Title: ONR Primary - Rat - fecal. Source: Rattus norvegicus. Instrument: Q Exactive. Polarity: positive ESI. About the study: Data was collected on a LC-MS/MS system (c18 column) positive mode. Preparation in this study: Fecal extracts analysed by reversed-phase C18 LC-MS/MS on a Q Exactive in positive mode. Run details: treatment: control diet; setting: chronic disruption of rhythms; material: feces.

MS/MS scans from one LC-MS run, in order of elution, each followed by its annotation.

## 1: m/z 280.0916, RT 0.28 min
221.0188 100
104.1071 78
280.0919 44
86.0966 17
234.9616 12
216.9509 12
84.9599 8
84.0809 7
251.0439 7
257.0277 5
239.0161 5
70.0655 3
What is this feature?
Best structure, with high confidence: Glycero-3-phosphocholine, C[N+](C)(C)CCOP(=O)([O-])OCC(O)CO (C8H20NO6P, [M+Na]+). Confidence 0.95.
Peak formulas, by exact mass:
  m/z 84.0809 C5H10N+
  m/z 86.0966 C5H12N+
  m/z 104.1071 C5H14NO+ choline
  m/z 221.0188 C5H11NaO6P+ (*CCOP(=O)([O-])OCC(O)CO)
  m/z 280.0919 C8H20NNaO6P+ precursor
Candidates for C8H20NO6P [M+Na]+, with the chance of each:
  Glycero-3-phosphocholine, C[N+](C)(C)CCOP(=O)([O-])OCC(O)CO, p=95%
  something else, p=5%

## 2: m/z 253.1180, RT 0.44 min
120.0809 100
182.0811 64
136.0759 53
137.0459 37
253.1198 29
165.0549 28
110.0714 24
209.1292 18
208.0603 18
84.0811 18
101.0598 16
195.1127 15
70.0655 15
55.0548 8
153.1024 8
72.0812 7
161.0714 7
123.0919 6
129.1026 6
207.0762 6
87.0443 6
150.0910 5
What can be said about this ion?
Likely formula C12H16N2O4 ([M+H]+, ion C12H17N2O4+). Confidence 0.89.
Peak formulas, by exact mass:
  m/z 55.0548 C4H7+
  m/z 70.0655 C4H8N+
  m/z 72.0812 C4H10N+
  m/z 84.0811 C5H10N+
  m/z 87.0443 C4H7O2+
  m/z 101.0598 C5H9O2+
  m/z 120.0809 C8H10N+
  m/z 123.0919 C7H11N2+
  m/z 129.1026 C6H13N2O+
  m/z 136.0759 C8H10NO+
  m/z 150.0910 C9H12NO+
  m/z 153.1024 C8H13N2O+
  m/z 161.0714 C9H9N2O+ (C3H8O3 lost)
  m/z 165.0549 C9H9O3+ (C3H8N2O lost)
  m/z 182.0811 C9H12NO3+ (C3H5NO lost)
  m/z 195.1127 C10H15N2O2+ (C2H2O2 lost)
  m/z 207.0762 C10H11N2O3+ (C2H6O lost)
  m/z 208.0603 C10H10NO4+ (C2H7N lost)
  m/z 209.1292 C11H17N2O2+ (CO2 lost)
  m/z 253.1198 C12H17N2O4+ precursor
Candidates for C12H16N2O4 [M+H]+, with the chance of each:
  CC(N)C(=O)NC(Cc1ccc(O)cc1)C(=O)O, p=30%
  H-Beta-Ala-Tyr-OH, NCCC(=O)NC(Cc1ccc(O)cc1)C(=O)O, p=9%
  CNCC(=O)NC(Cc1ccc(O)cc1)C(=O)O, p=6%
  something else, p=55%

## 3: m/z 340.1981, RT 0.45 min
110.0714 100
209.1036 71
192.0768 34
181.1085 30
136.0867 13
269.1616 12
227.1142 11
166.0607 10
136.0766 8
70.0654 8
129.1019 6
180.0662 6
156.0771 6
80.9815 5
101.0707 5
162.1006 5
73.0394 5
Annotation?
Likely formula C15H25N5O4 ([M+H]+, ion C15H26N5O4+). Confidence 0.97.
Peak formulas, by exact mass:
  m/z 70.0654 C4H8N+
  m/z 73.0394 C2H5N2O+
  m/z 101.0707 C4H9N2O+
  m/z 110.0714 C5H8N3+
  m/z 129.1019 C6H13N2O+
  m/z 136.0766 C8H10NO+
  m/z 136.0867 C7H10N3+
  m/z 156.0771 C6H10N3O2+
  m/z 166.0607 C7H8N3O2+
  m/z 180.0662 C9H10NO3+
  m/z 181.1085 C8H13N4O+
  m/z 192.0768 C9H10N3O2+
  m/z 209.1036 C9H13N4O2+
  m/z 227.1142 C9H15N4O3+
  m/z 269.1616 C12H21N4O3+ (C3H5NO lost)
Candidates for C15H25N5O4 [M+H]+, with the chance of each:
  CCC(C)C(NC(=O)C(Cc1cnc[nH]1)NC(=O)C(C)N)C(=O)O, p=14%
  CC(C)CC(NC(=O)C(Cc1cnc[nH]1)NC(=O)C(C)N)C(=O)O, p=13%
  something else, p=73%

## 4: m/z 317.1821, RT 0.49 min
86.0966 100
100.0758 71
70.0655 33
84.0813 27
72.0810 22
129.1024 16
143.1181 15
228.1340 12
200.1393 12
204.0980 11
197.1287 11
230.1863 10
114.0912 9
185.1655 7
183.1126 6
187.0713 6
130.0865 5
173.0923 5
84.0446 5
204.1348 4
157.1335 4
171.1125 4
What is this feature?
Likely formula C13H24N4O5 ([M+H]+, ion C13H25N4O5+). Confidence 0.93.
Peak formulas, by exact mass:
  m/z 70.0655 C4H8N+
  m/z 72.0810 C4H10N+
  m/z 84.0446 C4H6NO+
  m/z 84.0813 C5H10N+
  m/z 86.0966 C5H12N+
  m/z 100.0758 C5H10NO+
  m/z 114.0912 C6H12NO+
  m/z 129.1024 C6H13N2O+
  m/z 130.0865 C6H12NO2+
  m/z 143.1181 C7H15N2O+
  m/z 157.1335 C8H17N2O+
  m/z 173.0923 C7H13N2O3+
  m/z 183.1126 C9H15N2O2+
  m/z 185.1655 C10H21N2O+
  m/z 187.0713 C7H11N2O4+
  m/z 197.1287 C10H17N2O2+
  m/z 200.1393 C9H18N3O2+
  m/z 204.0980 C7H14N3O4+
  m/z 204.1348 C8H18N3O3+
  m/z 228.1340 C10H18N3O3+ (C3H7NO2 lost)
  m/z 230.1863 C11H24N3O2+ (C2HNO3 lost)

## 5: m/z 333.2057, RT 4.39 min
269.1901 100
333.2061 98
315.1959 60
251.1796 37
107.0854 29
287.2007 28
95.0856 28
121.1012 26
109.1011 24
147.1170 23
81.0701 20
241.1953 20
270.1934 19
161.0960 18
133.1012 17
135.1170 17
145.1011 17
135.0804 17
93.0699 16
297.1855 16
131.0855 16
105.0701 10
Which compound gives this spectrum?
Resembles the [M+H-H2O]+ spectrum of 12,15-dihydroxy-7-methyl-8-oxabicyclo[11.3.0]hexadeca-2,10-dien-9-one (CC1CCCC=CC2CC(O)CC2C(O)C=CC(=O)O1, m/z 263.1642); the precursor differs by +C4H6O. 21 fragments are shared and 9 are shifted. That gives C20H29O4+. The scaffold is a hypothesis.
Peak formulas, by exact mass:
  m/z 81.0701 C6H9+
  m/z 93.0699 C7H9+
  m/z 95.0856 C7H11+
  m/z 105.0701 C8H9+
  m/z 107.0854 C8H11+
  m/z 109.1011 C8H13+
  m/z 121.1012 C9H13+
  m/z 131.0855 C10H11+
  m/z 133.1012 C10H13+
  m/z 135.1170 C10H15+
  m/z 145.1011 C11H13+
  m/z 147.1170 C11H15+
  m/z 161.0960 C11H13O+
  m/z 269.1901 C19H25O+ (CH2O2 + H2O lost)
  m/z 287.2007 C19H27O2+ (CH2O2 lost)
  m/z 297.1855 C20H25O2+ (2 H2O lost)
  m/z 315.1959 C20H27O3+ (H2O lost)
  m/z 333.2061 C20H29O4+ precursor

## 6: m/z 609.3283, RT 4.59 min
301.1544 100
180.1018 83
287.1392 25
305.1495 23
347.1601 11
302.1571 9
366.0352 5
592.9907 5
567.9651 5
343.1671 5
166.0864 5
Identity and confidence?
Likely formula C33H44N4O7 ([M+H]+, ion C33H45N4O7+). Confidence 0.97.
Peak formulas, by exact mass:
  m/z 166.0864 C9H12NO2+
  m/z 180.1018 C10H14NO2+
  m/z 287.1392 C16H19N2O3+
  m/z 301.1544 C17H21N2O3+
  m/z 305.1495 C16H21N2O4+
  m/z 347.1601 C18H23N2O5+
Candidates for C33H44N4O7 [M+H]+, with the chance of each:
  C=CC1=C(C)C(Cc2[nH]c(Cc3[nH]c(CC4NC(=O)C(C)C4CCO)c(C)c3CCC(=O)O)c(CCC(=O)O)c2C)NC1=O, p=12%
  something else, p=88%

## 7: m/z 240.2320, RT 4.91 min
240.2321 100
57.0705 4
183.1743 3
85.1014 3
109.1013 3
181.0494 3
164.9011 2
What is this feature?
Composition C15H30NO+; not identified further. Confidence 0.95.
Peak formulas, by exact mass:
  m/z 57.0705 C4H9+
  m/z 85.1014 C6H13+
  m/z 109.1013 C8H13+
  m/z 183.1743 C12H23O+ (C3H7N lost)
  m/z 240.2321 C15H30NO+ precursor

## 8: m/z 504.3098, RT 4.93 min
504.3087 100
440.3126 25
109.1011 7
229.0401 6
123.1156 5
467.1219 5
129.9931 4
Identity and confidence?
Unassigned.

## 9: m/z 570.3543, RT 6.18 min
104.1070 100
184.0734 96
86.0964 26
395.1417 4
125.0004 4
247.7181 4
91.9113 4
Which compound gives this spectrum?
LPC 22:5, C30H52NO7P, [M+H]+; lysophosphatidylcholine by its class-specific fragments.
Peak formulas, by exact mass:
  m/z 86.0964 C5H12N+
  m/z 104.1070 C5H14NO+
  m/z 125.0004 C2H6O4P+
  m/z 184.0734 C5H15NO4P+

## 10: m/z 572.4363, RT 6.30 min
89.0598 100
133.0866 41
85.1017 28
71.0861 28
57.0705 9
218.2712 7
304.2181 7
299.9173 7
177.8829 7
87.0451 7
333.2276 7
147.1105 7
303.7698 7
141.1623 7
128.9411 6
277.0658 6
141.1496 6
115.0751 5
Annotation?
Likely formula C28H58O10 ([M+NH4]+, ion C28H62NO10+). Confidence 0.94.
Peak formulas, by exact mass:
  m/z 57.0705 C4H9+
  m/z 71.0861 C5H11+
  m/z 85.1017 C6H13+
  m/z 89.0598 C4H9O2+
  m/z 115.0751 C6H11O2+
  m/z 133.0866 C6H13O3+
Candidates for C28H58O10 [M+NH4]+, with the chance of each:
  CCCCCCCCCCOCCOCCOCCOCCOCCOCCOCCOCCOCCO, p=53%
  CC(C)CCCCCCCOCCOCCOCCOCCOCCOCCOCCOCCOCCO, p=4%
  something else, p=43%

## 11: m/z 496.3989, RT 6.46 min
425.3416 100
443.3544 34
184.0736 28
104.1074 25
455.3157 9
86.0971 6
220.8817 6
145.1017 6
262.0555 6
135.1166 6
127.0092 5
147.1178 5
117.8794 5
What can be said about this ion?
Composition C29H54NO5+; not identified further. Likely class: Steroids and steroid derivatives. Confidence 1.00.
Peak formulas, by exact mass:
  m/z 135.1166 C10H15+
  m/z 145.1017 C11H13+
  m/z 147.1178 C11H15+
  m/z 184.0736 C9H12O4+•
  m/z 425.3416 C29H45O2+ (H9NO3 lost)

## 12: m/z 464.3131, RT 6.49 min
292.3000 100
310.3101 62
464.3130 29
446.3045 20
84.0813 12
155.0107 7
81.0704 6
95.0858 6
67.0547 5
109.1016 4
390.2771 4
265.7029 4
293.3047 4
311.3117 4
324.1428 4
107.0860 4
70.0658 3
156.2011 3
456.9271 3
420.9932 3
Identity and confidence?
Likely formula C23H46NO6P ([M+H]+, ion C23H47NO6P+). Confidence 0.96.
Peak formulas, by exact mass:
  m/z 67.0547 C5H7+
  m/z 81.0704 C6H9+
  m/z 84.0813 C5H10N+
  m/z 95.0858 C7H11+
  m/z 109.1016 C8H13+
  m/z 155.0107 C3H8O5P+
  m/z 292.3000 C20H38N+
  m/z 310.3101 C20H40NO+
  m/z 390.2771 C20H41NO4P+ (C3H6O2 lost)
  m/z 446.3045 C23H45NO5P+ (H2O lost)
  m/z 464.3130 C23H47NO6P+ precursor
Candidates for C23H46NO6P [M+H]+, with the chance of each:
  CCCCCC=CCC=CCCCCCCCCNCCOP(=O)(O)OCC(O)CO (in silico), p=13%
  something else, p=87%

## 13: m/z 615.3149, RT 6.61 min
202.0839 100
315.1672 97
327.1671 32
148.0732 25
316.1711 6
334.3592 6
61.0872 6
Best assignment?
Likely formula C33H44N4O6 ([M+Na]+, ion C33H44N4NaO6+). Likely class: Tetrapyrroles and derivatives. Confidence 0.97.
Peak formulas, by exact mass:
  m/z 148.0732 C7H11NNaO+
  m/z 202.0839 C10H13NNaO2+
Candidates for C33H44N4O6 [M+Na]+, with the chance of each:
  C=CC1=C(C)C(Cc2[nH]c(CC3=C(CCC(=O)O)C(C)C(=CC4NC(=O)C(C)C4CC)N3)c(CCC(=O)O)c2C)NC1=O, p=14%
  something else, p=86%

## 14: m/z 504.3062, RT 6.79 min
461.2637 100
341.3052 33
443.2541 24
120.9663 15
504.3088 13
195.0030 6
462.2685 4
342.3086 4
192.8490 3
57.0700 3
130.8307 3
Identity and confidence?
[M+Na]+ of LPE 18:0, C23H48NO7P; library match, given at the level the spectrum supports. Branching and the place of the chain on the backbone are not determined.
Peak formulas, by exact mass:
  m/z 195.0030 C3H9NaO6P+
  m/z 341.3052 C21H41O3+
  m/z 443.2541 C21H41NaO6P+ (C2H7NO lost)
  m/z 461.2637 C21H43NaO7P+ (C2H5N lost)
  m/z 504.3088 C23H48NNaO7P+ precursor

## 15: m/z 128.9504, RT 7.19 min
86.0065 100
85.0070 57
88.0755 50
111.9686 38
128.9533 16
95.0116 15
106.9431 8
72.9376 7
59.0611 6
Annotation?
Unknown.

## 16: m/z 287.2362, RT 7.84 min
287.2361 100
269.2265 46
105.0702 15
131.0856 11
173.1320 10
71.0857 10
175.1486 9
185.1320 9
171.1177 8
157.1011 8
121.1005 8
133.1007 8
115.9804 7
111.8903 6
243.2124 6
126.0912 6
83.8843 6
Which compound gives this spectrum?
Composition C20H31O+; not identified further. Confidence 1.00.
Peak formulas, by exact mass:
  m/z 71.0857 C5H11+
  m/z 105.0702 C8H9+
  m/z 121.1005 C9H13+
  m/z 131.0856 C10H11+
  m/z 133.1007 C10H13+
  m/z 157.1011 C12H13+
  m/z 171.1177 C13H15+
  m/z 173.1320 C13H17+
  m/z 175.1486 C13H19+
  m/z 185.1320 C14H17+
  m/z 269.2265 C20H29+ (H2O lost)
  m/z 287.2361 C20H31O+ precursor
